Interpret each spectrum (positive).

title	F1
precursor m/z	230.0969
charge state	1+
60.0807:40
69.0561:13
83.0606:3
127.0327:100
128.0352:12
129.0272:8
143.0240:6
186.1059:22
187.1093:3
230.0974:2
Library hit: Ergothioneine; C9H16N3O2S; [M]+; C[N+](C)(C)C(Cc1c[nH]c(=S)[nH]1)C(=O)O. Compound class: Organic acids and derivatives > Carboxylic acids and derivatives. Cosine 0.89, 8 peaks. Eluted at 1.4 min.

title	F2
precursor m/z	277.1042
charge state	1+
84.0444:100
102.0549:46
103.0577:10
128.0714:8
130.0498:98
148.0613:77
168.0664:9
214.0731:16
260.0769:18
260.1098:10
C10H16N2O7, seen as [M+H]+. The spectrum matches .gamma.-Glutamyl-L-glutamic Acid, NC(CCC(=O)NC(CCC(=O)O)C(=O)O)C(=O)O (MSI level 2). Compound class: Organic acids and derivatives > Carboxylic acids and derivatives. Eluted at 1.5 min.

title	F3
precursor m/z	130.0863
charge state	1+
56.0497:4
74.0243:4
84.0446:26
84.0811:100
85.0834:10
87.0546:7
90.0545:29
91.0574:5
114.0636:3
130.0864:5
Ion C6H12NO2+, likely [M+H]+ of C6H11NO2; structure open. Likely class: Carboxylic acids and derivatives. Eluted at 1.6 min.
Candidates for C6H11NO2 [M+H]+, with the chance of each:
  18% Pipecolic acid, O=C(O)C1CCCCN1
  3% 2-imino-3-methylpentanoic acid, CCC(C)C(=N)C(=O)O
  3% 2-iminohexanoic acid, CCCCC(=N)C(=O)O
  76% other

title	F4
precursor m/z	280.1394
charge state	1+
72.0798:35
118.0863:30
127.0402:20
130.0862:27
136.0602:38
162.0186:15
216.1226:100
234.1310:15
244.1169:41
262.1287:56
Ion C11H22NO7+, likely [M+H]+ of C11H21NO7; structure open. Likely class: Carboxylic acids and derivatives. Eluted at 1.9 min.
Candidates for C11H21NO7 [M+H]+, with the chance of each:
  12% CC(C)C(NCC(=O)C(O)C(O)C(O)CO)C(=O)O
  8% N-(1-Deoxy-1-fructosyl)valine, CC(C)C(NCC1(O)OC(CO)C(O)C1O)C(=O)O
  6% N-(1-deoxy-fructopyranos-1-yl)-valine betaine, CC(C)C(NCC1(O)OCC(O)C(O)C1O)C(=O)O
  5% CC(C)C(NC(C=O)C(O)C(O)C(O)CO)C(=O)O
  69% other

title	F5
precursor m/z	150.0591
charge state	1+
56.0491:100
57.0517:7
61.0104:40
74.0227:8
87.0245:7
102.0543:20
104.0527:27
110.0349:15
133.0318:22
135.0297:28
Level 2: Methionine | C5H11NO2S | [M+H]+ | CSCCC(N)C(=O)O. Class: Organic acids and derivatives / Carboxylic acids and derivatives. Eluted at 1.9 min.

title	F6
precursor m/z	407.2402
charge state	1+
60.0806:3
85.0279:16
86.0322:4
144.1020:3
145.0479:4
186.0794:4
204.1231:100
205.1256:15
The ion is C18H35N2O8+. Eluted at 1.9 min.

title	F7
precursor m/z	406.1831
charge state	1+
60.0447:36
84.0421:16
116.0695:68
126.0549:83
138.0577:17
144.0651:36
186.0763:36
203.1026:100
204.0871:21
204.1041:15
Ion C16H28N3O9+, likely [M+H]+ of C16H27N3O9; structure open. Eluted at 2.0 min.
Candidates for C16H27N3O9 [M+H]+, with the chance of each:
  21% CC(=O)NC1C(OCC(N)C(=O)N2CCCC2C(=O)O)OC(CO)C(O)C1O (in silico)
  79% other

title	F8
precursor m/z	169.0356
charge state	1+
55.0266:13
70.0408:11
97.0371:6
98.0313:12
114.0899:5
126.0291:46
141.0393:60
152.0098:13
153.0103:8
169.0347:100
Uric acid, C5H4N4O3, [M+H]+, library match (level 2). SMILES O=c1[nH]c(=O)c2[nH]c(=O)[nH]c2[nH]1. Compound class: Organoheterocyclic compounds > Imidazopyrimidines. Eluted at 2.0 min.

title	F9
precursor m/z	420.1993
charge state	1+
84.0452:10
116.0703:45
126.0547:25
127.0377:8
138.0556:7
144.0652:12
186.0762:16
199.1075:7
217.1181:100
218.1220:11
Ion C17H30N3O9+, likely [M+H]+ of C17H29N3O9; structure open. Likely class: Organooxygen compounds. Eluted at 2.3 min.
Candidates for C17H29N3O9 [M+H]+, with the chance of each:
  20% CC(=O)NC1C(OC(C)C(N)C(=O)N2CCCC2C(=O)O)OC(CO)C(O)C1O (in silico)
  80% other

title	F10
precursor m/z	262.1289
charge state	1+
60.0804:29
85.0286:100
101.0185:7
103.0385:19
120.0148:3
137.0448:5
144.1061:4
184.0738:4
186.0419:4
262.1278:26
Lipid CAR 4:1;O2 (C11H19NO6, [M+H]+), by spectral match. Class: acylcarnitine. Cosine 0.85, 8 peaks. Eluted at 2.3 min.

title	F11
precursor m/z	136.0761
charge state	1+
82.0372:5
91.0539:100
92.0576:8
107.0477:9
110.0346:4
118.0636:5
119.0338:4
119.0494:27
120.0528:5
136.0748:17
The ion is C8H10NO+. May be an in-source fragment. Eluted at 2.5 min.

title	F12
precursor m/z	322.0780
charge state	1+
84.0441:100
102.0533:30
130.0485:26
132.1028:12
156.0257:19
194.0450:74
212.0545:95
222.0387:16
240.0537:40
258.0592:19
Ion C11H16NO10+, likely [M+H]+ of C11H15NO10; structure open. Likely class: Carboxylic acids and derivatives. Eluted at 2.6 min.
Candidates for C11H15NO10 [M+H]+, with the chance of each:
  30% O=C(O)CCC(NC(=O)CC(O)(CC(=O)O)C(=O)O)C(=O)O
  23% O=C(O)CCC(NC(=O)C(O)(CC(=O)O)CC(=O)O)C(=O)O
  5% NC(CCC(=O)O)C(=O)OC(CC(=O)O)(CC(=O)O)C(=O)O
  42% other

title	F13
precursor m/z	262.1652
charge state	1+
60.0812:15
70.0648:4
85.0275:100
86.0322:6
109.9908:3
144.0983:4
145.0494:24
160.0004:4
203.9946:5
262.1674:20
[M+H]+ of CAR 5:0;O, C12H23NO5 (rule-based lipid annotation). Only the carbons, unsaturation and extra oxygens of the chain are known. Eluted at 4.6 min.

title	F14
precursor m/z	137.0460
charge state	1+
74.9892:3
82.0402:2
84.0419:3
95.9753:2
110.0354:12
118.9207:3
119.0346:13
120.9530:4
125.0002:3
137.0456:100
Ion C5H5N4O+, likely [M+H]+ of C5H4N4O; structure open. Eluted at 4.8 min.
Candidates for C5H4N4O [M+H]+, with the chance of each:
  23% Hypoxanthine, Oc1ncnc2nc[nH]c12
  11% Allopurinol, Oc1ncnc2n[nH]cc12
  66% other

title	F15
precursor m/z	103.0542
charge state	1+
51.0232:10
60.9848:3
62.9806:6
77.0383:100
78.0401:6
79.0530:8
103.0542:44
The ion is C8H7+. Eluted at 5.7 min.

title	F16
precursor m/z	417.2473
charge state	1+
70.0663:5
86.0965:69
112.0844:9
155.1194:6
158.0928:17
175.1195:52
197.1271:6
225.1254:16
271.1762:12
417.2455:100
Ion C17H33N6O6+, likely [M+H]+ of C17H32N6O6; structure open. Likely class: Polypeptides. Eluted at 6.9 min.

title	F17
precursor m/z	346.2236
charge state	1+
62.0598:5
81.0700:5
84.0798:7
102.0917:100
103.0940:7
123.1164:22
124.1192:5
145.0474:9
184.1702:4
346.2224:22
Ion C17H32NO6+, likely [M+H]+ of C17H31NO6; structure open. Eluted at 7.3 min.
Candidates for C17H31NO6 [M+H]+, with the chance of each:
  16% CC1(C)CC(OC(=O)CCC(=O)OCCO)CC(C)(C)N1CCO (in silico)
  5% CC1(C)CC(OCCOC(=O)CCC(=O)O)CC(C)(C)N1CCO (in silico)
  79% other

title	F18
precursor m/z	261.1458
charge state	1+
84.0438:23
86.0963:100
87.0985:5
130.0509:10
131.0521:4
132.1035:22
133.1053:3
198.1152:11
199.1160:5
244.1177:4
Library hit: gamma-Glutamylleucine; C11H20N2O5; [M+H]+; CC(C)CC(NC(=O)CCC(N)C(=O)O)C(=O)O. Stereochemistry is not determined. Belongs to Carboxylic acids and derivatives. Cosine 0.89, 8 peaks. Eluted at 7.5 min.

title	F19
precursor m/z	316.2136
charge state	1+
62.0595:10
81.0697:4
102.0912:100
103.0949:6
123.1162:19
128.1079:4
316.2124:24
Ion C16H30NO5+, likely [M+H]+ of C16H29NO5; structure open. Likely class: Fatty Acyls. Eluted at 8.2 min.
Candidates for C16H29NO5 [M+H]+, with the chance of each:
  11% COC(=O)CCC(=O)OCCN1C(C)(C)CC(O)CC1(C)C
  3% CC1(C)CC(OC(=O)CCCC(=O)O)CC(C)(C)N1CCO (in silico)
  3% COC(=O)CCC(=O)OC1CC(C)(C)N(CCO)C(C)(C)C1 (in silico)
  83% other

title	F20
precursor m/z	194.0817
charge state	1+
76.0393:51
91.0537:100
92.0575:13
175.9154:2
Putatively Phenylacetylglycine (C10H11NO3, [M+H]+): O=C(O)CNC(=O)Cc1ccccc1. Belongs to Carboxylic acids and derivatives. Eluted at 8.9 min.

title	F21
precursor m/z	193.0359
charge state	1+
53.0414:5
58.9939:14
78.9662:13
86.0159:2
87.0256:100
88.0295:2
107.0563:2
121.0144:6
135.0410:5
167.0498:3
The ion is C7H13O2S2+. Another ion of the same compound would help confirm this. Eluted at 9.1 min.

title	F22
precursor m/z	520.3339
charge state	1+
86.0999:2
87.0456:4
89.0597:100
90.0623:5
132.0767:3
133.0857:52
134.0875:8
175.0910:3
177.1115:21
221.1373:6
Level 2: undecaethylene glycol | C22H46O12 | [M+NH4]+ | OCCOCCOCCOCCOCCOCCOCCOCCOCCOCCOCCO. Belongs to Organic oxygen compounds / Organooxygen compounds. Eluted at 9.2 min.

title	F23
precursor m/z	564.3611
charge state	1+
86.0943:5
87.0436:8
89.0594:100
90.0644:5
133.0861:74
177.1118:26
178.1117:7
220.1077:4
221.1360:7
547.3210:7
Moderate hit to dodecaethylene glycol, OCCOCCOCCOCCOCCOCCOCCOCCOCCOCCOCCOCCO; C24H50O13 as [M+NH4]+. The formula is firmer than the structure. Belongs to Organic oxygen compounds > Organooxygen compounds. Eluted at 9.4 min.

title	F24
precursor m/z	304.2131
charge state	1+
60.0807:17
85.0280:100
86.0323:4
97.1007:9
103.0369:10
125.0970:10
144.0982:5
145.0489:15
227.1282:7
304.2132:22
CAR 8:0;O, C15H29NO5, [M+H]+; acylcarnitine by its class-specific fragments. Eluted at 9.7 min.

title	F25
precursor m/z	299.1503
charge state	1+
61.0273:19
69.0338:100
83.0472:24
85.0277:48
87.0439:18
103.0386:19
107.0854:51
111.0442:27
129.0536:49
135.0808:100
Ion C15H23O6+, likely [M+H]+ of C15H22O6; structure open. Eluted at 10.2 min.
Candidates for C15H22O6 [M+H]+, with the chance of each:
  14% Cc1ccc(C2OCC(O)C(C(O)C(O)CO)O2)cc1C
  11% Cc1ccc(C2OC(CO)C(O)C(C(O)CO)O2)cc1C
  5% Cc1ccc(C2OCC(O)C(C(O)C(O)CO)O2)c(C)c1
  70% other

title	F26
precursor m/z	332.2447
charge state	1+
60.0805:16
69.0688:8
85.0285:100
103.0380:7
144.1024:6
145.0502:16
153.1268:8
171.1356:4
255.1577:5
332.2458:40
[M+H]+ of CAR 10:0;O, C17H33NO5 (rule-based lipid annotation). Eluted at 11.8 min.

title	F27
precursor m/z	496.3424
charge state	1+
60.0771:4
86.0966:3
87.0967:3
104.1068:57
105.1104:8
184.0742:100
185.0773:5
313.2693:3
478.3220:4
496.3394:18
[M+H]+ of LPC 16:0, C24H50NO7P (rule-based lipid annotation). Eluted at 12.4 min.

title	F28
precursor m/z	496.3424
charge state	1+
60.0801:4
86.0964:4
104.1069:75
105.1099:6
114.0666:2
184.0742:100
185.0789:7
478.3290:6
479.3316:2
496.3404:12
Fragments are those of a lysophosphatidylcholine. Mass fits LPC 16:0, C24H50NO7P, as [M+H]+. Eluted at 12.9 min.

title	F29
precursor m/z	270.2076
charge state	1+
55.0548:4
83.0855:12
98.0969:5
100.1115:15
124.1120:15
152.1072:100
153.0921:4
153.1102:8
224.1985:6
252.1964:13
Ion C15H28NO3+, likely [M+H]+ of C15H27NO3; structure open. Likely class: Fatty Acyls. Eluted at 13.3 min.

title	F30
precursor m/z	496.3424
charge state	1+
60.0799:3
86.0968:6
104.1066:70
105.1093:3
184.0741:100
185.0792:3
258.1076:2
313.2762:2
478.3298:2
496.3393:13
lysophosphatidylcholine; LPC 16:0; C24H50NO7P; [M+H]+. Branching and the place of the chain on the backbone are not determined. Eluted at 13.4 min.

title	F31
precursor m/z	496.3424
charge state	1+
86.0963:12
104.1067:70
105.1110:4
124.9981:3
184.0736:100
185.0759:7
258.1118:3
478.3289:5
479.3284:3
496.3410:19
Level 3: LPC 16:0 | C24H50NO7P | [M+H]+. Eluted at 13.4 min.

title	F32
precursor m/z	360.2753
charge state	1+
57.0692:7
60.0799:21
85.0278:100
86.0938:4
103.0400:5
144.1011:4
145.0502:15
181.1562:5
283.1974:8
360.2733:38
Lipid: CAR 12:0;O (C19H37NO5, [M+H]+). The places of the oxygens and of any double bond are not determined. Eluted at 13.5 min.

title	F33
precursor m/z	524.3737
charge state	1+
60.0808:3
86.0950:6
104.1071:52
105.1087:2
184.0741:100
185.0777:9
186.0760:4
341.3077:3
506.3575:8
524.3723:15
[M+H]+ of LPC 18:0, C26H54NO7P (rule-based lipid annotation). The spectrum gives chain length, not branching or attachment site. Eluted at 13.7 min.

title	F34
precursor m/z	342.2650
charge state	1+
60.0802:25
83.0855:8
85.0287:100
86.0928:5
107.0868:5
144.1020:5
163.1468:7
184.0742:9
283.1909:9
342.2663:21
[M+H]+ of CAR 12:1, C19H35NO4 (rule-based lipid annotation). Eluted at 13.8 min.

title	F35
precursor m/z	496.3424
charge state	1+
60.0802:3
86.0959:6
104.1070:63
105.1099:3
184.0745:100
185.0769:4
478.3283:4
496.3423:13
lysophosphatidylcholine; LPC 16:0; C24H50NO7P; [M+H]+. Eluted at 13.9 min.

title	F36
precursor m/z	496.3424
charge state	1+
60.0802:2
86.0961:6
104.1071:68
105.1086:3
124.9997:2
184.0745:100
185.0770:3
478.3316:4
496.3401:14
[M+H]+ of LPC 16:0, C24H50NO7P (rule-based lipid annotation). Eluted at 13.9 min.

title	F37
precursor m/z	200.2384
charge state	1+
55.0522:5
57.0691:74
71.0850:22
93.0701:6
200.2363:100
The ion is C13H30N+. Likely class: Organonitrogen compounds. Eluted at 14.0 min.

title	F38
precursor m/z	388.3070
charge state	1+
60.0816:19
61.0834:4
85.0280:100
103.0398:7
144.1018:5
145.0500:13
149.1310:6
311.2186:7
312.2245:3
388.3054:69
CAR 14:0;O, C21H41NO5, [M+H]+; acylcarnitine by its class-specific fragments. Eluted at 14.1 min.

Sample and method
Source: Homo sapiens
MS platform: 6545 Q-TOF LC/MS
Strain: A549
Material: lung cancer cell lysate
Treatment: DRB18
Dose: 10 uM
Time: 48 hours
Data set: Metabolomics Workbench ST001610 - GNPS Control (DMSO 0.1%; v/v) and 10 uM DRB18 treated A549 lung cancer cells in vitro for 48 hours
